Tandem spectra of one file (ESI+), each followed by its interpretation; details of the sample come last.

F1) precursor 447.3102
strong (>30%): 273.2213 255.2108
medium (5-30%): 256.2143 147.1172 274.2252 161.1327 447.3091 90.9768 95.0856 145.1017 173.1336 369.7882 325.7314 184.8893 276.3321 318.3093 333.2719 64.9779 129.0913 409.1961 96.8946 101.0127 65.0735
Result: C27H43O5+; most likely C27H42O5 as [M+H]+. No structure assigned. (p = 0.94). Retention time: 336 s.
Possible structures for C27H42O5 [M+H]+ (probability): CC1COC2(OC3CC4C5CCC6CC(O)CCC6(C)C5CCC4(C)C3C2C)C(O)C1=O (0.30); CC1C2C(CC3C4CCC5CC(O)CCC5(C)C4CCC32C)OC12CCC(C(=O)O)CO2 (in silico) (0.04); none of these (0.66)
Peak assignments: m/z 95.0856 C7H11+; m/z 129.0913 C7H13O2+; m/z 145.1017 C11H13+; m/z 147.1172 C11H15+; m/z 161.1327 C12H17+; m/z 173.1336 C13H17+; m/z 255.2108 C19H27+; m/z 273.2213 C19H29O+; m/z 447.3091 precursor

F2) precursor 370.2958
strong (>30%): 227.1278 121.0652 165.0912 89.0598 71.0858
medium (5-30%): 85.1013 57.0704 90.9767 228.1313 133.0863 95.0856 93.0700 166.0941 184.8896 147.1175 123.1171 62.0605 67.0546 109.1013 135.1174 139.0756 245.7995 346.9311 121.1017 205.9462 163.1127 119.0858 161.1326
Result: The ion is C21H40NO4+. Class: Phenol ethers. (p = 1.00). Retention time: 350 s.
Peak assignments: m/z 57.0704 C4H9+; m/z 67.0546 C5H7+; m/z 71.0858 C5H11+; m/z 85.1013 C6H13+; m/z 93.0700 C7H9+; m/z 95.0856 C7H11+; m/z 109.1013 C8H13+; m/z 119.0858 C9H11+; m/z 121.0652 C8H9O+; m/z 121.1017 C9H13+; m/z 123.1171 C9H15+; m/z 135.1174 C10H15+; m/z 139.0756 C8H11O2+; m/z 147.1175 C11H15+; m/z 161.1326 C12H17+; m/z 163.1127 C11H15O+; m/z 165.0912 C10H13O2+; m/z 227.1278 C12H19O4+

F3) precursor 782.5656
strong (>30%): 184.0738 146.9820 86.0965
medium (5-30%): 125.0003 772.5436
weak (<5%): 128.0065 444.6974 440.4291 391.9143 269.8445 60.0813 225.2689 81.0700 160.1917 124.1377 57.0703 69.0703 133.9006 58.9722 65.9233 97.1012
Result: The ion is C42H82NNaO8P+. (p = 0.95). Retention time: 397 s.
Peak assignments: m/z 86.0965 C5H12N+; m/z 146.9820 C2H5NaO4P+

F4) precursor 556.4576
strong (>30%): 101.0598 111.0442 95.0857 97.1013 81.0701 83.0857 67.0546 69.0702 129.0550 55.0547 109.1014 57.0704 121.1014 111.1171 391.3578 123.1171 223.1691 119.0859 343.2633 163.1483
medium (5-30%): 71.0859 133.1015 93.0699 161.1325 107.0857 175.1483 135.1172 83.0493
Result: C32H62NO6+; most likely C32H58O6 as [M+NH4]+. No structure assigned. (p = 0.74). Retention time: 413 s.
Peak assignments: m/z 55.0547 C4H7+; m/z 57.0704 C4H9+; m/z 67.0546 C5H7+; m/z 69.0702 C5H9+; m/z 71.0859 C5H11+; m/z 81.0701 C6H9+; m/z 83.0493 C5H7O+; m/z 83.0857 C6H11+; m/z 93.0699 C7H9+; m/z 95.0857 C7H11+; m/z 97.1013 C7H13+; m/z 101.0598 C5H9O2+; m/z 107.0857 C8H11+; m/z 109.1014 C8H13+; m/z 111.0442 C6H7O2+; m/z 111.1171 C8H15+; m/z 119.0859 C9H11+; m/z 121.1014 C9H13+; m/z 123.1171 C9H15+; m/z 129.0550 C6H9O3+; m/z 133.1015 C10H13+; m/z 135.1172 C10H15+; m/z 161.1325 C12H17+; m/z 163.1483 C12H19+; m/z 175.1483 C13H19+; m/z 223.1691 C14H23O2+; m/z 391.3578 C26H47O2+

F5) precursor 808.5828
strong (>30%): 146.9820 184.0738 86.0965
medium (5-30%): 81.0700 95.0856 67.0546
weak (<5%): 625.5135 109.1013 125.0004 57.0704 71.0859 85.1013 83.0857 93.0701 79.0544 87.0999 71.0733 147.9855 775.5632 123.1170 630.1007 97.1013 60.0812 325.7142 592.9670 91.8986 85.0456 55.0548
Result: Tentative composition C44H84NNaO8P+. (p = 0.52). Retention time: 416 s.
Peak assignments: m/z 67.0546 C5H7+; m/z 81.0700 C6H9+; m/z 86.0965 C5H12N+; m/z 95.0856 C7H11+; m/z 109.1013 C8H13+; m/z 146.9820 C2H5NaO4P+

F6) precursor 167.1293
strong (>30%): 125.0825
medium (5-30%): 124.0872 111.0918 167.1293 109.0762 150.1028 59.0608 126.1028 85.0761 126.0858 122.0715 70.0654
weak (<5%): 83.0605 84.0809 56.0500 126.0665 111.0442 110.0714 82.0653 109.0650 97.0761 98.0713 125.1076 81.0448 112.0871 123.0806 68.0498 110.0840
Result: The ion is C8H15N4+. (p = 1.00). Retention time: 435 s.
Peak assignments: m/z 59.0608 C2H7N2+; m/z 70.0654 C4H8N+ loss of C4H7N3; m/z 83.0605 C4H7N2+ loss of C4H8N2; m/z 84.0809 C5H10N+ loss of C3H5N3; m/z 85.0761 C4H9N2+ loss of C4H6N2; m/z 109.0762 C6H9N2+ loss of C2H6N2; m/z 111.0918 C6H11N2+ loss of C2H4N2; m/z 122.0715 C6H8N3+ loss of C2H7N; m/z 124.0872 C6H10N3+ loss of C2H5N; m/z 125.0825 C5H9N4+ loss of C3H6; m/z 126.1028 C6H12N3+ loss of C2H3N; m/z 150.1028 C8H12N3+ loss of NH3; m/z 167.1293 precursor

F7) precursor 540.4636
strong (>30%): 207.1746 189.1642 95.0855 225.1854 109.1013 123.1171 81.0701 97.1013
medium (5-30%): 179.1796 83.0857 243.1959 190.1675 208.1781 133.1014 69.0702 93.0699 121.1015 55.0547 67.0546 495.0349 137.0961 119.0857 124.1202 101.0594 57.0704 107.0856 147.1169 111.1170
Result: C32H62NO5+; most likely C32H58O5 as [M+NH4]+. No structure assigned. (p = 0.93). Retention time: 454 s.
Peak assignments: m/z 55.0547 C4H7+; m/z 57.0704 C4H9+; m/z 67.0546 C5H7+; m/z 69.0702 C5H9+; m/z 81.0701 C6H9+; m/z 83.0857 C6H11+; m/z 93.0699 C7H9+; m/z 95.0855 C7H11+; m/z 97.1013 C7H13+; m/z 101.0594 C5H9O2+; m/z 107.0856 C8H11+; m/z 109.1013 C8H13+; m/z 111.1170 C8H15+; m/z 119.0857 C9H11+; m/z 121.1015 C9H13+; m/z 123.1171 C9H15+; m/z 133.1014 C10H13+; m/z 137.0961 C9H13O+; m/z 147.1169 C11H15+; m/z 179.1796 C13H23+; m/z 189.1642 C14H21+; m/z 207.1746 C14H23O+; m/z 225.1854 C14H25O2+; m/z 243.1959 C14H27O3+

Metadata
Organism or sample type: Homo sapiens
MS platform: Q Exactive
Study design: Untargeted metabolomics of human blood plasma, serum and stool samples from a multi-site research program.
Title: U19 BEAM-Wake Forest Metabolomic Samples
Tags: Serum, Plasma, Fecal
MassIVE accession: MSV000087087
